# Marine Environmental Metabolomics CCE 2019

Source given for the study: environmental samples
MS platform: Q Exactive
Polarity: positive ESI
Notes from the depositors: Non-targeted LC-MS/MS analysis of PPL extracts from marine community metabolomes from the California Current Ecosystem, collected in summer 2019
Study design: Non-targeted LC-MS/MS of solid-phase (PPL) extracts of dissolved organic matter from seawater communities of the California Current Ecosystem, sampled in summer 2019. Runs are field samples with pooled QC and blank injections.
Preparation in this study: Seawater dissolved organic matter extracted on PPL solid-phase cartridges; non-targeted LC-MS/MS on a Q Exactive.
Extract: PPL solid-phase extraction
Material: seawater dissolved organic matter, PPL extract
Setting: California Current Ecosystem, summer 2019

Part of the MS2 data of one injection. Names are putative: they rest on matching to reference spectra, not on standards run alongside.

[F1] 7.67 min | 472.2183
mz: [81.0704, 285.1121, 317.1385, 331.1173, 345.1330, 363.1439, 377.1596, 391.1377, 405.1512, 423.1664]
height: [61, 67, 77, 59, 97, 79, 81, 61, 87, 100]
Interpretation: Peaks explained: 423.1664 C21H27O9+, 377.1596 C20H25O7+, 345.1330 C19H21O6+. The ion is C22H34NO10+. Confidence 0.99.

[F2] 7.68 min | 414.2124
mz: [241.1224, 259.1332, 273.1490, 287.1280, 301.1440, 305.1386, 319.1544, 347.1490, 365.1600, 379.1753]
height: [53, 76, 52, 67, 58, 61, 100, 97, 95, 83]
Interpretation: Peaks explained: 347.1490 C19H23O6+, 319.1544 C18H23O5+. Ion C20H32NO8+, likely [M+NH4]+ of C20H28O8; structure open. Confidence 0.98.

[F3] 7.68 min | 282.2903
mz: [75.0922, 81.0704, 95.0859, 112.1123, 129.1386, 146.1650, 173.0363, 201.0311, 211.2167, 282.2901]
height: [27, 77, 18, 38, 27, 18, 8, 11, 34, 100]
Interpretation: Assigned ions: 211.2167 C13H27N2+, 112.1123 C7H14N+, 81.0704 C6H9+. The ion is C17H36N3+. Confidence 1.00.

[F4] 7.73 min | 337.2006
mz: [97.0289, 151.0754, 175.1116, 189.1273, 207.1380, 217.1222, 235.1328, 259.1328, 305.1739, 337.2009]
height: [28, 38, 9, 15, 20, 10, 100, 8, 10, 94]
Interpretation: Main product ions: 235.1328 C14H19O3+, 217.1222 C14H17O2+, 207.1380 C13H19O2+, 189.1273 C13H17O+, 151.0754 C9H11O2+, 97.0289 C5H5O2+. The ion is C19H29O5+. Confidence 1.00.

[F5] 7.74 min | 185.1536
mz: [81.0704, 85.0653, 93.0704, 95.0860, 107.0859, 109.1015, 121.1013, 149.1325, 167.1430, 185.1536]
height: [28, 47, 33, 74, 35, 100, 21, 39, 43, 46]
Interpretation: Assigned ions: 167.1430 C11H19O+, 109.1015 C8H13+, 95.0860 C7H11+, 85.0653 C5H9O+. Ion C11H21O2+, likely [M+H]+ of C11H20O2; structure open. Confidence 0.89.

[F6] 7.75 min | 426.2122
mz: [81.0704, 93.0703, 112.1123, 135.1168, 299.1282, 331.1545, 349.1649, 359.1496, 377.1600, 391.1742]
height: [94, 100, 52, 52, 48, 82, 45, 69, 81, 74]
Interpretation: Peaks explained: 377.1600 C20H25O7+, 331.1545 C19H23O5+, 93.0703 C7H9+, 81.0704 C6H9+. The ion is C21H32NO8+. Confidence 1.00.

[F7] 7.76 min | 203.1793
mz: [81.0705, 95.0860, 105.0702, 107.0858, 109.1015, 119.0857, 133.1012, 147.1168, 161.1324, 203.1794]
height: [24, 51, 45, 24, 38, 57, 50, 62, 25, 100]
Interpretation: Assigned ions: 147.1168 C11H15+, 133.1012 C10H13+, 119.0857 C9H11+, 109.1015 C8H13+, 105.0702 C8H9+, 95.0860 C7H11+. The ion is C15H23+. Confidence 1.00.

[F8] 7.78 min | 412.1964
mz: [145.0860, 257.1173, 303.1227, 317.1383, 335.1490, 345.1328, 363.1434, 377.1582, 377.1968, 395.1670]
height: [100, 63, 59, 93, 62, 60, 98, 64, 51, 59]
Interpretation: Main product ions: 335.1490 C18H23O6+, 317.1383 C18H21O5+, 303.1227 C17H19O5+, 145.0860 C7H13O3+. Ion C20H30NO8+, likely [M+NH4]+ of C20H26O8; structure open. Confidence 0.97.

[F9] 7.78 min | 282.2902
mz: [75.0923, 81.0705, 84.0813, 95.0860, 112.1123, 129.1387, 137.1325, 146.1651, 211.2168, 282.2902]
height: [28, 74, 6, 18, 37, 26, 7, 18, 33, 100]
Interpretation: Fragments: 211.2168 C13H27N2+, 112.1123 C7H14N+, 81.0705 C6H9+. The ion is C17H36N3+. Confidence 1.00.

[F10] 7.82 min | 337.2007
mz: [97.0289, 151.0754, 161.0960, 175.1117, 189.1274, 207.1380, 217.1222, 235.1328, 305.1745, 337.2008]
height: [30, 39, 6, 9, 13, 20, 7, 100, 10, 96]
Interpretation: Fragments: 305.1745 C18H25O4+, 235.1328 C14H19O3+, 207.1380 C13H19O2+, 189.1274 C13H17O+, 151.0754 C9H11O2+, 97.0289 C5H5O2+. Ion C19H29O5+, likely [M+H]+ of C19H28O5; structure open. Confidence 0.83.

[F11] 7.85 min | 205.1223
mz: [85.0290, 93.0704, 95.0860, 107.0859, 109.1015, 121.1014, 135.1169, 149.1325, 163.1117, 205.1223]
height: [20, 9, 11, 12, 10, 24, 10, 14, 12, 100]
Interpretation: Main product ions: 149.1325 C11H17+, 121.1014 C9H13+, 85.0290 C4H5O2+. The ion is C13H17O2+. Confidence 0.99.

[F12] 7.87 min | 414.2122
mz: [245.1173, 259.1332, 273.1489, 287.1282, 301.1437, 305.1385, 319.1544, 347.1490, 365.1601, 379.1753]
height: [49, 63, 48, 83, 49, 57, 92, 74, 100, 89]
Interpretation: Fragments: 379.1753 C20H27O7+, 365.1601 C19H25O7+, 347.1490 C19H23O6+, 319.1544 C18H23O5+, 305.1385 C17H21O5+, 287.1282 C17H19O4+. Ion C20H32NO8+, likely [M+NH4]+ of C20H28O8; structure open. Confidence 0.97.

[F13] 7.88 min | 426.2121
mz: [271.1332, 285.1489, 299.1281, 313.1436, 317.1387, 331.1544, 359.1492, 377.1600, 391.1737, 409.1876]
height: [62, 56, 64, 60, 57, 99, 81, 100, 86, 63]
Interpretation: Main product ions: 377.1600 C20H25O7+, 359.1492 C20H23O6+, 331.1544 C19H23O5+. The ion is C21H32NO8+. Confidence 1.00.

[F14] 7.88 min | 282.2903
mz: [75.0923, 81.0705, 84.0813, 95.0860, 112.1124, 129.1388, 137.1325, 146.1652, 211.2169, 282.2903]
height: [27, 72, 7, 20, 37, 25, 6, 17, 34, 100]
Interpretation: Fragment formulas: 211.2169 C13H27N2+, 112.1124 C7H14N+, 81.0705 C6H9+. Ion C17H36N3+, likely [M+H]+ of C17H35N3; structure open. Confidence 0.99.
Possible structures for C17H35N3 [M+H]+ (probability): CC(C)=CCCC(C)=CCNCCCNCCCCN (in silico) (0.08); CC(C)=CCCC(C)=CCNCCCCNCCCN (in silico) (0.06); something else (0.86)

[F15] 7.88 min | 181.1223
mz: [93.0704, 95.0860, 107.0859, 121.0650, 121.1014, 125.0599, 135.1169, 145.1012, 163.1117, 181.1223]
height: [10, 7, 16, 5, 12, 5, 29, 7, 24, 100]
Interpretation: Losses: H2O (water) to 163.1117, CH2O2 (formic acid (or H2O + CO)) to 135.1169, C3H6O2 (methyl acetate or propionic acid) to 107.0859. Dihydroactinidiolide, C11H16O2, [M+H]+, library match (level 2). SMILES CC1(C)CCCC2(C)OC(=O)C=C12

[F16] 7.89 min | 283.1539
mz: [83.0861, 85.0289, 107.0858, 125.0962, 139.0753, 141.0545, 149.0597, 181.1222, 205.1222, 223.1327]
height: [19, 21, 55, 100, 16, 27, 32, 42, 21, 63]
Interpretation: Main product ions: 223.1327 C13H19O3+, 181.1222 C11H17O2+, 125.0962 C8H13O+, 107.0858 C8H11+. Ion C15H23O5+, likely [M+H]+ of C15H22O5; structure open. Confidence 0.89.

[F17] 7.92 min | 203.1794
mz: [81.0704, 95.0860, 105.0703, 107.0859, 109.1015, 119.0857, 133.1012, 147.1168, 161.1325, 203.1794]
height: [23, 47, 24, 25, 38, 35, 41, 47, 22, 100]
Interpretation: Assigned ions: 147.1168 C11H15+, 95.0860 C7H11+. The ion is C15H23+. Confidence 1.00.

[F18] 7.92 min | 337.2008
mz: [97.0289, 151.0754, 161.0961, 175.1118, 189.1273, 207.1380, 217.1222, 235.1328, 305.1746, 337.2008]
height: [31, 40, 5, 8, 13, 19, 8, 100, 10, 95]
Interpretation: Fragments: 235.1328 C14H19O3+, 151.0754 C9H11O2+, 97.0289 C5H5O2+. The ion is C19H29O5+. Confidence 1.00.

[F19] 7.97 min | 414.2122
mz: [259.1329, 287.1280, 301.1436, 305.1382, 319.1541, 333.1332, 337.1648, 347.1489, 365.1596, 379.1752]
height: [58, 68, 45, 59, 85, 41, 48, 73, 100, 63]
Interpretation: Assigned ions: 379.1752 C20H27O7+, 365.1596 C19H25O7+, 347.1489 C19H23O6+, 319.1541 C18H23O5+, 305.1382 C17H21O5+, 287.1280 C17H19O4+. Ion C20H32NO8+, likely [M+NH4]+ of C20H28O8; structure open. Confidence 0.97.

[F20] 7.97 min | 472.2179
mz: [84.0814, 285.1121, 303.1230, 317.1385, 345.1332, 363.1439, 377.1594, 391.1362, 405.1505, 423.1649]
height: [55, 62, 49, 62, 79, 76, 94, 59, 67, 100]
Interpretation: The ion is C22H34NO10+. Confidence 0.99.

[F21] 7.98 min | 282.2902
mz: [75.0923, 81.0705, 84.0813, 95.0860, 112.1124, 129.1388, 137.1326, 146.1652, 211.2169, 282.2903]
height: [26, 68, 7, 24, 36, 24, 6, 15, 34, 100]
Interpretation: Fragments: 211.2169 C13H27N2+, 112.1124 C7H14N+, 81.0705 C6H9+, 75.0923 C3H11N2+. Ion C17H36N3+, likely [M+H]+ of C17H35N3; structure open. Confidence 0.99.
Possible structures for C17H35N3 [M+H]+ (probability): CC(C)=CCCC(C)=CCNCCCNCCCCN (in silico) (0.08); CC(C)=CCCC(C)=CCNCCCCNCCCN (in silico) (0.06); something else (0.86)

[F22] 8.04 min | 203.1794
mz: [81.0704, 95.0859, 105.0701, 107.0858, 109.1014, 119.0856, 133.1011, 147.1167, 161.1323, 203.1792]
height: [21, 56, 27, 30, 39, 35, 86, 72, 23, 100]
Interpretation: Peaks explained: 147.1167 C11H15+, 133.1011 C10H13+. The ion is C15H23+. Confidence 1.00.

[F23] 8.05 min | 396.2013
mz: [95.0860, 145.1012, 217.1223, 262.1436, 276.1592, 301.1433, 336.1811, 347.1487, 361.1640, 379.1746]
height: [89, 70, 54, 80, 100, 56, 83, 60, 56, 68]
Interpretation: Peaks explained: 276.1592 C16H22NO3+, 95.0860 C7H11+. The ion is C20H30NO7+. Confidence 0.99.

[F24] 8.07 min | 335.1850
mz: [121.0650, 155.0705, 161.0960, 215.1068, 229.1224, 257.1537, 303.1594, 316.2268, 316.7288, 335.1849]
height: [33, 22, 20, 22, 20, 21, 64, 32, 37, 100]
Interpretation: Fragment formulas: 303.1594 C18H23O4+, 215.1068 C14H15O2+, 155.0705 C8H11O3+, 121.0650 C8H9O+. The ion is C19H27O5+. Confidence 0.99.

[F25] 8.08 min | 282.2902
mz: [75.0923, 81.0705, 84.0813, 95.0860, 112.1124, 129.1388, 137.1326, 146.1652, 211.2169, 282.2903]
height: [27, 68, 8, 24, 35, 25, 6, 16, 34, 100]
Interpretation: Main product ions: 211.2169 C13H27N2+, 129.1388 C7H17N2+, 112.1124 C7H14N+, 95.0860 C7H11+, 81.0705 C6H9+, 75.0923 C3H11N2+. Ion C17H36N3+, likely [M+H]+ of C17H35N3; structure open. Confidence 0.99.
Possible structures for C17H35N3 [M+H]+ (probability): CC(C)=CCCC(C)=CCNCCCNCCCCN (in silico) (0.08); CC(C)=CCCC(C)=CCNCCCCNCCCN (in silico) (0.06); something else (0.86)

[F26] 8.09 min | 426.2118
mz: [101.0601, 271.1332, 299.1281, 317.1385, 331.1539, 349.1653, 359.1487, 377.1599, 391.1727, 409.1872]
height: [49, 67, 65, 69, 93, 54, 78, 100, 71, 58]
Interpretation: The ion is C21H32NO8+. Confidence 1.00.

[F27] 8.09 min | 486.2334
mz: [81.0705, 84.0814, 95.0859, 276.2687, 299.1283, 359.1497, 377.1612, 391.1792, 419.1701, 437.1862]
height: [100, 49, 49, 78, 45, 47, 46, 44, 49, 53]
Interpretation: Peaks explained: 419.1701 C22H27O8+, 377.1612 C20H25O7+, 359.1497 C20H23O6+, 276.2687 C19H34N+, 95.0859 C7H11+, 81.0705 C6H9+. The ion is C23H36NO10+. Confidence 0.99.

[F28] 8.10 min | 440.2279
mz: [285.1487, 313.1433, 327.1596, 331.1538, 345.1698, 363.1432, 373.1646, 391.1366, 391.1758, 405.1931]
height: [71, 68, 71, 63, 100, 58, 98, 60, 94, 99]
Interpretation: Main product ions: 391.1758 C21H27O7+, 373.1646 C21H25O6+, 345.1698 C20H25O5+, 327.1596 C20H23O4+. Ion C22H34NO8+, likely [M+NH4]+ of C22H30O8; structure open. Confidence 0.97.

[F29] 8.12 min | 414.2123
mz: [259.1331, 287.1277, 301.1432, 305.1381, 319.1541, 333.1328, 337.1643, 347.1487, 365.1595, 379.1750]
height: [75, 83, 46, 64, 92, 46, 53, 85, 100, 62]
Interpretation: Fragments: 365.1595 C19H25O7+, 319.1541 C18H23O5+. Ion C20H32NO8+, likely [M+NH4]+ of C20H28O8; structure open. Confidence 0.98.

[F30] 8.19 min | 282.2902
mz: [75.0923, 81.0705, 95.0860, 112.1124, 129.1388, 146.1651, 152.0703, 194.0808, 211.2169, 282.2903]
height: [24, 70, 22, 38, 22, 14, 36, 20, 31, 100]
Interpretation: Main product ions: 211.2169 C13H27N2+, 112.1124 C7H14N+, 81.0705 C6H9+. Ion C17H36N3+, likely [M+H]+ of C17H35N3; structure open. Confidence 0.94.
Possible structures for C17H35N3 [M+H]+ (probability): CC(C)=CCCC(C)=CCNCCCNCCCCN (in silico) (0.08); CC(C)=CCCC(C)=CCNCCCCNCCCN (in silico) (0.06); something else (0.86)
